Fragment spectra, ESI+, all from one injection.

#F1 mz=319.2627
91.0537 12 C7H7+
95.0837 8
105.0709 13
107.0850 26 C8H11+
109.1019 8
119.0843 12 C9H11+
121.1013 17 C9H13+
122.1045 6
123.1197 6
129.0637 7
133.1020 19
135.1168 38 C10H15+
145.0997 8 C11H13+
147.1142 6
149.1319 29 C11H17+
157.0964 8
159.1190 9
163.1491 12
171.1145 10
173.1390 7
193.1198 8
195.1332 6
199.1482 6
207.1388 10
213.1680 5
221.1487 6
231.1718 6
236.1812 7
241.1967 9
259.2061 14 C18H27O+ loss of C3H8O
261.2224 5
277.2150 100 C18H29O2+ loss of C3H6
278.2193 26
279.2219 7
317.1812 6
319.2618 52 C21H35O2+ (precursor)
Call: The ion is C21H35O2+. Eluted at 7.2 min.

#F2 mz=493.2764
95.0887 3
109.0972 3
119.0857 3 C9H11+
121.1003 4 C9H13+
133.1001 3 C10H13+
134.9805 4
135.1170 6 C10H15+
145.0958 3
150.1341 3
173.1327 2 C13H17+
260.2077 2
289.2022 3
345.2675 4
371.2163 3 C21H32NaO4+
373.2355 4
374.2419 4
433.2531 12 C23H38NaO6+ loss of C2H4O2
434.2494 3
491.2394 5
493.2752 100 C25H42NaO8+ (precursor)
Call: The ion is C25H42NaO8+. Eluted at 6.6 min.

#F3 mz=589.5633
306.2755 100 C18H37NNaO+
307.2786 22
308.2773 2
533.2557 4
575.2619 2
Call: The ion is C36H74N2NaO2+. Eluted at 8.3 min.

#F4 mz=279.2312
95.0865 18
96.1032 5
108.0866 5
109.1014 26 C8H13+
110.1042 5
119.0847 10 C9H11+
121.1009 11 C9H13+
123.1172 13 C9H15+
124.1211 5
133.1022 9
135.1175 10
137.1316 19 C10H17+
145.1008 8 C11H13+
147.1155 8 C11H15+
149.1325 6 C11H17+
151.1478 5 C11H19+
159.1162 7
161.1319 24 C12H17+
163.1508 6
165.1638 5 C12H21+
173.1325 6
177.1282 8
179.1384 7
187.1501 7
195.1402 6
205.1555 7
206.1604 6
209.1526 13 C13H21O2+ loss of C5H10
223.1669 9
224.1700 8
237.1812 9
243.2092 11 C18H27+ loss of 2 H2O
261.2204 16 C18H29O+ loss of H2O
262.2261 7
277.2144 8
279.2311 100 C18H31O2+ (precursor)
Call: The ion is C18H31O2+. Eluted at 7.4 min.

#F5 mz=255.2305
95.0846 7 C7H11+
97.0648 17 C6H9O+
97.1006 11 C7H13+
97.1282 7
107.0850 41 C8H11+
108.0909 8
109.1015 12 C8H13+
111.0821 12
121.1005 39 C9H13+
122.1030 12
123.1164 11 C9H15+
135.1170 42 C10H15+
136.1198 23
137.1308 15
139.1099 41
149.1322 64
150.1321 11
153.1265 40 C10H17O+
153.1604 9
157.1215 17 C9H17O2+ loss of C7H14
163.1483 55
167.1426 18 C11H19O+ loss of C5H12O
168.1435 13
171.1365 15 C10H19O2+ loss of C6H12
177.1632 37 C13H21+ loss of C3H10O2
181.1570 50
182.1660 8
186.1400 13
191.1800 14
195.1768 20
195.2082 12
219.2095 100 C16H27+ loss of 2 H2O
220.2124 24
237.2205 66 C16H29O+ loss of H2O
238.2233 34
255.2304 13 C16H31O2+ (precursor)
Call: The ion is C16H31O2+. Eluted at 7.4 min.

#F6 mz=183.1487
100.0762 9 C5H10NO+ loss of C5H9N
154.1227 12 C9H16NO+ loss of CH3N
156.1385 100 C9H18NO+ loss of HCN
157.1395 15
158.1434 5
183.1489 33 C10H19N2O+ (precursor)
Call: Ion C10H19N2O+, likely [M+H]+ of C10H18N2O; structure open. Eluted at 2.9 min.

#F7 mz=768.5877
108.9931 6
147.1102 4
184.0725 100 C5H15NO4P+
185.0769 6
186.0674 10
189.0882 6
233.1547 6
290.1544 6 C20H20NO+
346.1819 6
560.4037 5 C30H59NO6P+
583.8884 6
768.5889 21 C44H83NO7P+ (precursor)
Call: [M+H]+ of PC O-36:4, C44H82NO7P (rule-based lipid annotation). Eluted at 10.4 min.

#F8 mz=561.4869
93.0708 11
95.0844 16 C7H11+
97.1016 18 C7H13+
105.0700 12 C8H9+
107.0860 12 C8H11+
109.1010 25 C8H13+
111.1155 21 C8H15+
119.0870 14
121.1004 25 C9H13+
123.1171 12 C9H15+
133.1004 34 C10H13+
135.1166 18 C10H15+
147.1167 22 C11H15+
149.1317 14 C11H17+
153.1260 12 C10H17O+
153.1654 12
161.1333 11
163.1485 24 C12H19+
165.1273 21 C11H17O+
167.1414 12
175.1484 21 C13H19+
179.1456 18
185.1516 15
189.1635 12 C14H21+
193.1584 15 C13H21O+
203.1798 12 C15H23+
207.1726 11 C14H23O+
225.1854 14 C14H25O2+
245.2268 80 C18H29+
246.2283 12
263.2367 100 C18H31O+
264.2429 18
281.2483 24
543.4774 18 C36H63O3+ loss of H2O
544.4803 13 C36H64O3+•
561.4850 58 C36H65O4+ (precursor)
Call: The ion is C36H65O4+. Eluted at 7.8 min.

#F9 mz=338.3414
95.0843 2 C7H11+
100.0772 4
107.0859 4 C8H11+
109.1012 2 C8H13+
111.0791 3 C7H11O+
111.1171 2 C8H15+
114.0907 3 C6H12NO+
121.1013 3 C9H13+
123.1163 4 C9H15+
128.1056 2
135.1167 3 C10H15+
139.1097 2
149.1311 3 C11H17+
156.1388 3
163.1470 2 C12H19+
165.1633 2 C12H21+
170.1530 3 C10H20NO+
177.1631 3 C13H21+
184.1683 2 C11H22NO+
191.1773 2
198.1841 3 C12H24NO+
207.2088 2
212.1994 3 C13H26NO+
213.2038 2
223.2047 2 C15H27O+
226.2169 3 C14H28NO+
240.2322 6 C15H30NO+ loss of C7H14
247.2403 3
254.2470 3 C16H32NO+ loss of C6H12
268.2623 3 C17H34NO+ loss of C5H10
282.2765 3
296.3293 2 C20H42N+ loss of C2H2O
303.3038 12 C22H39+ loss of H2O + NH3
321.3144 21 C22H41O+ loss of NH3
322.3170 5
338.3408 100 C22H44NO+ (precursor)
Call: Ion C22H44NO+, likely [M+H]+ of C22H43NO; structure open. Eluted at 9.4 min.

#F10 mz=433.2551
105.0697 4 C8H9+
107.0873 8
133.1064 5
149.1342 12
175.1496 6
311.1974 8 C19H28NaO2+
313.2128 9 C19H30NaO2+
373.2339 67 C21H34NaO4+ loss of C2H4O2
374.2354 8
431.2430 7
433.2541 100 C23H38NaO6+ (precursor)
Call: The ion is C23H38NaO6+. Eluted at 7.0 min.
Structure candidates for C23H38O6 [M+Na]+, most likely first: PGF2alpha-11-acetate methyl ester, CCCCCC(O)C=CC1C(OC(C)=O)CC(O)C1CC=CCCCC(=O)OC: 0.07 | CCCCCC(O)C=CC1C(O)CC(OC(C)=O)C1CC=CCCCC(=O)OC: 0.06 | other: 0.87

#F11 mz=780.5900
111.0864 8
125.0033 10
184.0720 100 C5H15NO4P+
185.0785 9
199.1426 10
362.1618 7
780.5872 19 C45H83NO7P+ (precursor)
Call: The ion is C45H83NO7P+. Likely class: Glycerophospholipids. Eluted at 9.8 min.

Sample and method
Sample origin: Alcyonacea (coral)
Instrument: maXis 4G
Preparation in this study: Extracts analysed on a maXis 4G Q-TOF mass spectrometer.
Sample metadata: material: coral extract; method: maXis 4G, LC-MS/MS
Project: SIO coral
